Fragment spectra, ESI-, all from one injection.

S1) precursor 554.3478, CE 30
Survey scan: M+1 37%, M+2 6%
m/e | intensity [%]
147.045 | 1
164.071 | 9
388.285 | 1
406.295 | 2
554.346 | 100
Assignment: The ion is C33H48NO6-. Likely class: Steroids and steroid derivatives. Confidence 1.00. Observed at 302 s.
Peaks:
  m/z 554.346 C33H48NO6- precursor
  m/z 406.295 C24H40NO4-
  m/z 388.285 C24H38NO3-
  m/z 164.071 C9H10NO2-
  m/z 147.045 C9H7O2-

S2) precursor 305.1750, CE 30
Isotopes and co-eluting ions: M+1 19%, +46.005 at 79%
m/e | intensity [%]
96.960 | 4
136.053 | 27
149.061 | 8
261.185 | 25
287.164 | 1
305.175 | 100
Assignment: The ion is C18H25O4-. Confidence 1.00. Observed at 304 s.
Peaks:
  m/z 305.175 C18H25O4- precursor
  m/z 287.164 C18H23O3- loss of H2O
  m/z 261.185 C17H25O2- loss of CO2
  m/z 149.061 C9H9O2-
  m/z 136.053 C8H8O2-•

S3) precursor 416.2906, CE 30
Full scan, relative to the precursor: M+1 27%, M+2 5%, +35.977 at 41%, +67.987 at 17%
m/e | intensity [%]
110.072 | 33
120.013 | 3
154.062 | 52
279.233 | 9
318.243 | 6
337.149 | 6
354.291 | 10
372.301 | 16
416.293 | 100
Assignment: Ion C24H38N3O3-, likely [M-H]- of C24H39N3O3; structure open. Likely class: Carboxylic acids and derivatives. Confidence 0.98. Observed at 304 s.
Ranked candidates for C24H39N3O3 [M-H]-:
  His-C18:2, CCCCCC=CCC=CCCCCCCCC(=O)NC(Cc1ncc[nH]1)C(=O)O (17%)
  not listed (83%)
Peaks:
  m/z 416.293 C24H38N3O3- precursor
  m/z 372.301 C23H38N3O- loss of CO2
  m/z 354.291 C23H36N3- loss of CH2O3
  m/z 318.243 C20H32NO2- loss of C4H6N2O
  m/z 279.233 C18H31O2-
  m/z 154.062 C6H8N3O2-
  m/z 110.072 C5H8N3-

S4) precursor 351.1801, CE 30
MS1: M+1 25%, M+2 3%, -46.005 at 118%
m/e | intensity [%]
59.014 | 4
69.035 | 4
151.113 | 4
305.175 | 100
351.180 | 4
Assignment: The ion is C19H27O6-. Confidence 0.99. Observed at 304 s.
Peaks:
  m/z 351.180 C19H27O6- precursor
  m/z 305.175 C18H25O4- loss of CH2O2
  m/z 151.113 C10H15O-
  m/z 69.035 C4H5O-
  m/z 59.014 C2H3O2-

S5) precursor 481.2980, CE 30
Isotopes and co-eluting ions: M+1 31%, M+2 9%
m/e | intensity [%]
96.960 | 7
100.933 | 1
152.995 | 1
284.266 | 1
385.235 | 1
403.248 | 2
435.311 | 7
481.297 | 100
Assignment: Ion C27H45O5S-, likely [M-H]- of C27H46O5S; structure open. Likely class: Steroids and steroid derivatives. Confidence 0.94. Observed at 305 s.
Ranked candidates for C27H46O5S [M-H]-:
  larsucosterol, CC(CCCC(C)(C)O)C1CCC2C3CC=C4CC(OS(=O)(=O)O)CCC4(C)C3CCC12C (22%)
  hydroxycholesterol 24-sulfate, CC(C)C(CCC(C)C1CCC2C3CC=C4CC(O)CCC4(C)C3CCC12C)OS(=O)(=O)O (12%)
  CC(C)CCCC(C)C1CCC2C3CC4OC45CC(OS(=O)(=O)O)CCC5(C)C3CCC12C (10%)
  CC(C)CCCC(C)C1CCC2C3C(O)C=C4CC(OS(=O)(=O)O)CCC4(C)C3CCC12C (9%)
  not listed (47%)
Peaks:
  m/z 481.297 C27H45O5S- precursor
  m/z 435.311 C26H43O5- loss of CH2S
  m/z 403.248 C24H35O5- loss of C3H10S
  m/z 96.960 HO4S-

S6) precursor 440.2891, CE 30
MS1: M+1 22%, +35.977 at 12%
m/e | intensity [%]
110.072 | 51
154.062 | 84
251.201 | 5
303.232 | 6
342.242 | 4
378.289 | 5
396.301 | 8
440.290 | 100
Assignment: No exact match. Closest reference: His-CDCA, CC(CCC(=O)NC(Cc1c[nH]cn1)C(=O)O)C1CCC2C3C(O)CC4CC(O)CCC4(C)C3CCC12C ([M-H]- 528.3443), shifted by -88.0524 (-C4H8O2). Ion C26H38N3O3-, neutral C26H39N3O3. Observed at 305 s.
Peaks:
  m/z 440.290 C26H38N3O3- precursor
  m/z 396.301 C25H38N3O- loss of CO2
  m/z 303.232 C20H31O2-
  m/z 154.062 C6H8N3O2-
  m/z 110.072 C5H8N3-

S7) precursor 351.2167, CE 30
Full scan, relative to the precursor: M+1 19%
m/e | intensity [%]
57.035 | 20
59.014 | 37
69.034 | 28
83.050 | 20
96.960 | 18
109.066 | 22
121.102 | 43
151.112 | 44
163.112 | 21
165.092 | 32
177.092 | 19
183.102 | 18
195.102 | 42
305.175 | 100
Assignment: The ion is C20H31O5-. Confidence 1.00. Observed at 306 s.
Peaks:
  m/z 305.175 C18H25O4- loss of C2H6O
  m/z 195.102 C11H15O3-
  m/z 183.102 C10H15O3-
  m/z 177.092 C11H13O2-
  m/z 165.092 C10H13O2-
  m/z 163.112 C11H15O-
  m/z 151.112 C10H15O-
  m/z 121.102 C9H13-
  m/z 109.066 C7H9O-
  m/z 83.050 C5H7O-
  m/z 69.034 C4H5O-
  m/z 59.014 C2H3O2-
  m/z 57.035 C3H5O-

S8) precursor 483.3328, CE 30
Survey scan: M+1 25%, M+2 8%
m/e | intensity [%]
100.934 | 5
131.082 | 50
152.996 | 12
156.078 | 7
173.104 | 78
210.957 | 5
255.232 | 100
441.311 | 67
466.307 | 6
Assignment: Ion C28H43N4O3-, likely [M-H]- of C28H44N4O3; structure open. Likely class: Carboxylic acids and derivatives. Confidence 0.96. Observed at 306 s.
Peaks:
  m/z 466.307 C28H40N3O3- loss of NH3
  m/z 441.311 C27H41N2O3- loss of CH2N2
  m/z 255.232 C16H31O2-
  m/z 173.104 C6H13N4O2-
  m/z 156.078 C6H10N3O2-
  m/z 131.082 C5H11N2O2-

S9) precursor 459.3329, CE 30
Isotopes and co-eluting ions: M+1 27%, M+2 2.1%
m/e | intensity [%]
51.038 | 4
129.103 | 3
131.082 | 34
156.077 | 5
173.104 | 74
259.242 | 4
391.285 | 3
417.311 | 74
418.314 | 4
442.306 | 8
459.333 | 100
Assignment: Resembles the [M-H]- spectrum of Arg-DCA (CC(CCC(=O)NC(CCCN=C(N)N)C(=O)O)C1CCC2C3CCC4CC(O)CCC4(C)C3CC(O)C12C, m/z 547.3865); the precursor differs by -C4H8O2. Likely C26H44N4O3, observed as [M-H]-. Treat the relationship as a lead only. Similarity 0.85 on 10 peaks. Observed at 306 s.
Peaks:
  m/z 459.333 C26H43N4O3- precursor
  m/z 442.306 C26H40N3O3- loss of NH3
  m/z 417.311 C25H41N2O3- loss of CH2N2
  m/z 391.285 C25H35N4- loss of CH8O3
  m/z 173.104 C6H13N4O2-
  m/z 156.077 C6H10N3O2-
  m/z 131.082 C5H11N2O2-
  m/z 129.103 C6H13N2O-

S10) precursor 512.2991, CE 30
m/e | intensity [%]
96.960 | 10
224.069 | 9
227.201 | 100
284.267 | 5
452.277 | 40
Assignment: [M+HCOO]- of LPC 14:0, C22H46NO7P (rule-based lipid annotation). Observed at 312 s.
Peaks:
  m/z 452.277 C21H43NO7P- loss of C2H4O2
  m/z 227.201 C14H27O2-
  m/z 224.069 C7H15NO5P-

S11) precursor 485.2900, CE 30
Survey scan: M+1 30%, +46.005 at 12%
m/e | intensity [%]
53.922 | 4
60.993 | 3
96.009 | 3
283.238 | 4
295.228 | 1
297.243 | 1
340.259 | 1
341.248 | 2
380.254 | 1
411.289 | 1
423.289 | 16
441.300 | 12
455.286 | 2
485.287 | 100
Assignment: Ion C29H41O6-, likely [M-H]- of C29H42O6; structure open. Confidence 0.96. Observed at 312 s.
Peaks:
  m/z 485.287 C29H41O6- precursor
  m/z 441.300 C28H41O4- loss of CO2
  m/z 423.289 C28H39O3- loss of CH2O3
  m/z 411.289 C27H39O3- loss of C2H2O3
  m/z 341.248 C23H33O2-
  m/z 297.243 C18H33O3-
  m/z 295.228 C18H31O3-
  m/z 60.993 CHO3-

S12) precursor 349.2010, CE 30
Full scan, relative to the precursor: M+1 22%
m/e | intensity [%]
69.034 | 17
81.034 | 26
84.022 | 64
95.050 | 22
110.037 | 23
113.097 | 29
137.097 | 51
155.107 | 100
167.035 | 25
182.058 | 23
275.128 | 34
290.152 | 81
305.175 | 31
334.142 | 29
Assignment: Ion C20H29O5-, likely [M-H]- of C20H30O5; structure open. Confidence 0.95. Observed at 313 s.
Peaks:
  m/z 305.175 C18H25O4- loss of C2H4O
  m/z 290.152 C17H22O4-•
  m/z 275.128 C16H19O4- loss of C4H10O
  m/z 182.058 C9H10O4-•
  m/z 167.035 C8H7O4-
  m/z 155.107 C9H15O2-
  m/z 137.097 C9H13O-
  m/z 113.097 C7H13O-
  m/z 110.037 C6H6O2-•
  m/z 95.050 C6H7O-
  m/z 81.034 C5H5O-
  m/z 69.034 C4H5O-

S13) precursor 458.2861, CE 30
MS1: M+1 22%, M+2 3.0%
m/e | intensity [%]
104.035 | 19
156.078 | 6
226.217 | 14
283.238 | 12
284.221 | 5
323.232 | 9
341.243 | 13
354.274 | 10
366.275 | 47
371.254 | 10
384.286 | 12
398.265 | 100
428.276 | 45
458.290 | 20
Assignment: The ion is C22H40N3O7-. Likely class: Polypeptides. Confidence 1.00. Observed at 316 s.
Peaks:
  m/z 458.290 C22H40N3O7- precursor
  m/z 428.276 C21H38N3O6- loss of CH2O
  m/z 398.265 C20H36N3O5- loss of C2H4O2
  m/z 384.286 C20H38N3O4- loss of C2H2O3
  m/z 371.254 C19H35N2O5- loss of C3H5NO2
  m/z 366.275 C20H36N3O3- loss of C2H4O4
  m/z 354.274 C19H36N3O3-
  m/z 341.243 C18H33N2O4-
  m/z 283.238 C16H31N2O2-
  m/z 226.217 C14H28NO-
  m/z 156.078 C6H10N3O2-
  m/z 104.035 C3H6NO3-

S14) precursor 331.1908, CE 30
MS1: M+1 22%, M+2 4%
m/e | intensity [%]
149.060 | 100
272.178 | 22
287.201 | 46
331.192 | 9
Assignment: Ion C20H27O4-, likely [M-H]- of C20H28O4; structure open. Confidence 1.00. Observed at 317 s.
Ranked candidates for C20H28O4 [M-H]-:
  7'-carboxy-gamma-tocotrienol, CC(=CCCC1(C)CCc2cc(O)c(C)c(C)c2O1)CCC(=O)O (39%)
  CCOC(=O)C(C)=CCCC1(C)CCc2cc(O)c(C)c(C)c2O1 (20%)
  CC(C)=CCc1c(O)c(C)c(C)c2c1CCC(C)(CCC(=O)O)O2 (4%)
  not listed (37%)
Peaks:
  m/z 331.192 C20H27O4- precursor
  m/z 287.201 C19H27O2- loss of CO2
  m/z 272.178 C18H24O2-•
  m/z 149.060 C9H9O2-

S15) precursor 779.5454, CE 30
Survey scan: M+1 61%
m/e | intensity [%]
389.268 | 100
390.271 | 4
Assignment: The ion is C48H75O8-. Confidence 0.97. Observed at 320 s.
Peaks:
  m/z 389.268 C24H37O4-

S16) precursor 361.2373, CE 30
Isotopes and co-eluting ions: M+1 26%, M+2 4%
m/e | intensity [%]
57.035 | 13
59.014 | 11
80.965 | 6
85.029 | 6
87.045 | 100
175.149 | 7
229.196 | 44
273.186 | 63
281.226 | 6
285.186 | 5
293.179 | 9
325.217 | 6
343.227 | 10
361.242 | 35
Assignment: FA 22:5;O2, C22H34O4, [M-H]- (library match). The places of the oxygens and of any double bond are not determined. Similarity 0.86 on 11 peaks. Observed at 321 s.
Peaks:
  m/z 343.227 C22H31O3- loss of H2O
  m/z 325.217 C22H29O2- loss of 2 H2O
  m/z 285.186 C19H25O2- loss of C3H8O2
  m/z 281.226 C21H29- loss of CH4O4
  m/z 273.186 C18H25O2- loss of C4H8O2
  m/z 229.196 C17H25-
  m/z 175.149 C13H19-
  m/z 87.045 C4H7O2-
  m/z 85.029 C4H5O2-
  m/z 59.014 C2H3O2-
  m/z 57.035 C3H5O-

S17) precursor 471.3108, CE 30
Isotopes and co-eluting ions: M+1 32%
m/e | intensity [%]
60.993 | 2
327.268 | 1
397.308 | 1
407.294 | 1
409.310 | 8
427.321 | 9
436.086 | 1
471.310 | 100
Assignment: The ion is C29H43O5-. Confidence 1.00. Observed at 321 s.
Peaks:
  m/z 471.310 C29H43O5- precursor
  m/z 427.321 C28H43O3- loss of CO2
  m/z 409.310 C28H41O2- loss of CH2O3
  m/z 407.294 C28H39O2- loss of CH2O2 + H2O
  m/z 327.268 C23H35O-
  m/z 60.993 CHO3-

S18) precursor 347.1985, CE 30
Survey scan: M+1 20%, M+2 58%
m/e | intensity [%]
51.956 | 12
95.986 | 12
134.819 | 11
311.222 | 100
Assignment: The ion is C18H32ClO4-. Confidence 0.91. Observed at 321 s.
Peaks:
  m/z 311.222 C18H31O4- loss of HCl

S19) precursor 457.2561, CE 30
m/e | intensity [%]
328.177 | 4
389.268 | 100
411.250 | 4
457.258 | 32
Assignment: The ion is C25H38NaO6-. This ion alone may not settle the call. Confidence 0.94. Observed at 321 s.
Peaks:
  m/z 457.258 C25H38NaO6- precursor
  m/z 411.250 C24H36NaO4- loss of CH2O2
  m/z 389.268 C24H37O4- loss of CHNaO2

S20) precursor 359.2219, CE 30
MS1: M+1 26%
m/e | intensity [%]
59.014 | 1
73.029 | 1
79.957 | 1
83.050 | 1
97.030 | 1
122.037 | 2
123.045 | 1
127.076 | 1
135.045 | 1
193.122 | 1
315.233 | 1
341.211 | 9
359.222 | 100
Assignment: Ion C22H31O4-, likely [M-H]- of C22H32O4; structure open. Confidence 0.98. Observed at 323 s.
Peaks:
  m/z 359.222 C22H31O4- precursor
  m/z 341.211 C22H29O3- loss of H2O
  m/z 315.233 C21H31O2- loss of CO2
  m/z 193.122 C12H17O2-
  m/z 135.045 C8H7O2-
  m/z 127.076 C7H11O2-
  m/z 123.045 C7H7O2-
  m/z 122.037 C7H6O2-•
  m/z 97.030 C5H5O2-
  m/z 83.050 C5H7O-
  m/z 73.029 C3H5O2-
  m/z 59.014 C2H3O2-

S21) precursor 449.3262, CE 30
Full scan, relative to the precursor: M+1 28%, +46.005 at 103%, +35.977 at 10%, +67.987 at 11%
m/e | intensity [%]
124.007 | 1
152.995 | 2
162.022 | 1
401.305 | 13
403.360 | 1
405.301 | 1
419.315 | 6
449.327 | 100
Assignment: Ion C27H45O5-, likely [M-H]- of C27H46O5; structure open. Likely class: Steroids and steroid derivatives. Confidence 0.95. Observed at 324 s.
Peaks:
  m/z 449.327 C27H45O5- precursor
  m/z 419.315 C26H43O4- loss of CH2O
  m/z 401.305 C26H41O3- loss of CH4O2

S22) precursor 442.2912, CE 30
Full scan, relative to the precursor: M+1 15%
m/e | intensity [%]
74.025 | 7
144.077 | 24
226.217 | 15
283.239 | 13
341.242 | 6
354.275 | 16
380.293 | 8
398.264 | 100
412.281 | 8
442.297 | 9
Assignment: Ion C22H40N3O6-, likely [M-H]- of C22H41N3O6; structure open. Confidence 0.99. Observed at 325 s.
Peaks:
  m/z 412.281 C21H38N3O5- loss of CH2O
  m/z 398.264 C20H36N3O5- loss of C2H4O
  m/z 354.275 C19H36N3O3- loss of C3H4O3
  m/z 283.239 C16H31N2O2-
  m/z 226.217 C14H28NO-
  m/z 144.077 C5H10N3O2-
  m/z 74.025 C2H4NO2-

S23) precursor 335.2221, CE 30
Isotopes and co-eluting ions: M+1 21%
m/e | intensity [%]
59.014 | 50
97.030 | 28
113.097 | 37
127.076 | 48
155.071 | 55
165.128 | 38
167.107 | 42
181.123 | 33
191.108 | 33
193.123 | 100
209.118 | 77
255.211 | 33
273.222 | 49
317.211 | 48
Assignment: The ion is C20H31O4-. Likely class: Fatty Acyls. Confidence 1.00. Observed at 328 s.
Peaks:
  m/z 317.211 C20H29O3- loss of H2O
  m/z 273.222 C19H29O- loss of CH2O3
  m/z 255.211 C19H27- loss of CH4O4
  m/z 209.118 C12H17O3-
  m/z 193.123 C12H17O2-
  m/z 191.108 C12H15O2-
  m/z 181.123 C11H17O2-
  m/z 167.107 C10H15O2-
  m/z 165.128 C11H17O-
  m/z 155.071 C8H11O3-
  m/z 127.076 C7H11O2-
  m/z 113.097 C7H13O-
  m/z 97.030 C5H5O2-
  m/z 59.014 C2H3O2-

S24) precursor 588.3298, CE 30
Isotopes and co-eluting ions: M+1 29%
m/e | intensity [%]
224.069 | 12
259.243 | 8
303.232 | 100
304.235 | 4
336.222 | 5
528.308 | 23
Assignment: Lipid: LPC 20:4 (C28H50NO7P, [M+HCOO]-). Observed at 329 s.
Peaks:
  m/z 528.308 C27H47NO7P- loss of C2H4O2
  m/z 303.232 C20H31O2-
  m/z 259.243 C19H31-
  m/z 224.069 C7H15NO5P-

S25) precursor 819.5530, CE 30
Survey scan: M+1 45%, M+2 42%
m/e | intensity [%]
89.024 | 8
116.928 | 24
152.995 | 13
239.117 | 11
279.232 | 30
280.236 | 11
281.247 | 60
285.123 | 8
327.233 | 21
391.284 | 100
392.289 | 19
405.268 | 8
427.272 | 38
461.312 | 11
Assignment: The ion is C48H80ClO8-. This ion alone may not settle the call. Confidence 0.92. Observed at 330 s.
Peaks:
  m/z 461.312 C24H45O8-
  m/z 391.284 C24H39O4-
  m/z 327.233 C22H31O2-
  m/z 279.232 C18H31O2-
  m/z 152.995 C4H6ClO4-
  m/z 89.024 C3H5O3-

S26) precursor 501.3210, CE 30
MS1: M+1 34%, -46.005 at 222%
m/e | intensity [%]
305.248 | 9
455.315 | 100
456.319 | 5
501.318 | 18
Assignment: The ion is C30H45O6-. Confidence 0.99. Observed at 333 s.
Peaks:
  m/z 501.318 C30H45O6- precursor
  m/z 455.315 C29H43O4- loss of CH2O2
  m/z 305.248 C20H33O2-

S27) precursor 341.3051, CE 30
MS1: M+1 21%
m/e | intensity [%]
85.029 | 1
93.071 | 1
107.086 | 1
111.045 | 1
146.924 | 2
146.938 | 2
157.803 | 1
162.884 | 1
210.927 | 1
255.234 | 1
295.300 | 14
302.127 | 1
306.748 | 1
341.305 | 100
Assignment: The ion is C21H41O3-. Likely class: Fatty Acyls. Confidence 1.00. Observed at 335 s.
Peaks:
  m/z 341.305 C21H41O3- precursor
  m/z 295.300 C20H39O- loss of CH2O2
  m/z 111.045 C6H7O2-
  m/z 107.086 C8H11-
  m/z 93.071 C7H9-
  m/z 85.029 C4H5O2-

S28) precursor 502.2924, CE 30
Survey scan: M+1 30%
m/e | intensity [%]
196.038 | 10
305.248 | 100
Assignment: Fragments are those of a lysophosphatidylethanolamine. Mass fits LPE 20:3, C25H46NO7P, as [M-H]-. Observed at 338 s.
Peaks:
  m/z 305.248 C20H33O2-
  m/z 196.038 C5H11NO5P-

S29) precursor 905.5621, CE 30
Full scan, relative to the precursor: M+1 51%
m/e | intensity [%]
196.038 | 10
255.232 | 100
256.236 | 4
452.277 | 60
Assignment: The ion is C42H87N2O14P2-. Likely class: Glycerophospholipids. Confidence 0.95. Observed at 339 s.
Peaks:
  m/z 452.277 C21H43NO7P-
  m/z 255.232 C16H31O2-
  m/z 196.038 C5H11NO5P-

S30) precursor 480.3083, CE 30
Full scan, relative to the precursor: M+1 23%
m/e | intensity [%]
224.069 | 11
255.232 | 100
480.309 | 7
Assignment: The ion is C23H47NO7P-. Likely class: Glycerophospholipids. Confidence 1.00. Observed at 340 s.
Peaks:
  m/z 480.309 C23H47NO7P- precursor
  m/z 255.232 C16H31O2-
  m/z 224.069 C7H15NO5P-

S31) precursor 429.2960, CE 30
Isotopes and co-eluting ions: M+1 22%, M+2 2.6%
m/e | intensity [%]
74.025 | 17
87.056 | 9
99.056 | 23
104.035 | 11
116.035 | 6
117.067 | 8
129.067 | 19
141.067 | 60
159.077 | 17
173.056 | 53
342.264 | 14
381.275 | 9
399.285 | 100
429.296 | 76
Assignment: Ion C22H41N2O6-, likely [M-H]- of C22H42N2O6; structure open. Likely class: Carboxylic acids and derivatives. Confidence 1.00. Observed at 342 s.
Ranked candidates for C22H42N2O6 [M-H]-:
  N-3-hydroxy-13-methyl-hexadecanoyl glycyl-serine, CC(C)CCCCCCCCCCCC(O)CC(=O)NCC(=O)NC(CO)C(=O)O (24%)
  CCCCCCCCCCCCCCC(O)CC(=O)NCC(=O)NC(CO)C(=O)O (in silico) (8%)
  not listed (68%)
Peaks:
  m/z 429.296 C22H41N2O6- precursor
  m/z 399.285 C21H39N2O5- loss of CH2O
  m/z 381.275 C21H37N2O4- loss of CH4O2
  m/z 342.264 C19H36NO4- loss of C3H5NO2
  m/z 173.056 C6H9N2O4-
  m/z 159.077 C6H11N2O3-
  m/z 141.067 C6H9N2O2-
  m/z 129.067 C5H9N2O2-
  m/z 117.067 C4H9N2O2-
  m/z 116.035 C4H6NO3-
  m/z 104.035 C3H6NO3-
  m/z 99.056 C4H7N2O-
  m/z 87.056 C3H7N2O-
  m/z 74.025 C2H4NO2-

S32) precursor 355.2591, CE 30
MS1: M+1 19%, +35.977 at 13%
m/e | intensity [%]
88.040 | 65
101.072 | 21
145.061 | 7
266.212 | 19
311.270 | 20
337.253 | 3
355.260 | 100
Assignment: The ion is C19H35N2O4-. Likely class: Carboxylic acids and derivatives. Confidence 0.99. Observed at 342 s.
Peaks:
  m/z 355.260 C19H35N2O4- precursor
  m/z 311.270 C18H35N2O2- loss of CO2
  m/z 266.212 C16H28NO2- loss of C3H7NO2
  m/z 145.061 C5H9N2O3-
  m/z 101.072 C4H9N2O-
  m/z 88.040 C3H6NO2-

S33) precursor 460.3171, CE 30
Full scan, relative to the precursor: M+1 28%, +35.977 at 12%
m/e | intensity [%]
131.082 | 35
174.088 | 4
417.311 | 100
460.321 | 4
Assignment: Ion C26H42N3O4-, likely [M-H]- of C26H43N3O4; structure open. Likely class: Carboxylic acids and derivatives. Confidence 0.99. Observed at 343 s.
Peaks:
  m/z 460.321 C26H42N3O4- precursor
  m/z 417.311 C25H41N2O3- loss of HNCO
  m/z 174.088 C6H12N3O3-
  m/z 131.082 C5H11N2O2-

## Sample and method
Organism or sample type: Mus musculus
Instrument: Thermo Orbitrap Exploris 120
Preparation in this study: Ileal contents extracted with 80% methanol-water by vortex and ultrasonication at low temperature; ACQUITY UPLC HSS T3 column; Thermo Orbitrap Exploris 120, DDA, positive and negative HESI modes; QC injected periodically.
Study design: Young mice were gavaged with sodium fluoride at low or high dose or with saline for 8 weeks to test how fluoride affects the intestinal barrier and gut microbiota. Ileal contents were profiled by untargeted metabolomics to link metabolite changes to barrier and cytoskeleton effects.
Time: 8 weeks
Material: ileal contents
Dose: 12 mg/kg
Strain: C57BL/6J
Treatment: sodium fluoride (gavage)
Extract: 80% methanol-water
Title: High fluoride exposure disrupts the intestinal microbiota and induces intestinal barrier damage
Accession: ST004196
